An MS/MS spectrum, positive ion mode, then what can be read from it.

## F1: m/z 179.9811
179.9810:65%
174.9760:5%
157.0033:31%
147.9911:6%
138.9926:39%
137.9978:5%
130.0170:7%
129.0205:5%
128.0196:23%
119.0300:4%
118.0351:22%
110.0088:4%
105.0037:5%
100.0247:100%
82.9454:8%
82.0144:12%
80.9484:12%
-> Unknown. Observed at 0.6 min.

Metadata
Source given for the study: environmental samples
Mass spectrometer: Q Exactive
Sample: storage ph: 2; material: seawater extracted on PPL resin; time: 20 h; treatment: xenobiotic mix spike; dose: 1 ng; setting: coastal seawater pier
Dataset: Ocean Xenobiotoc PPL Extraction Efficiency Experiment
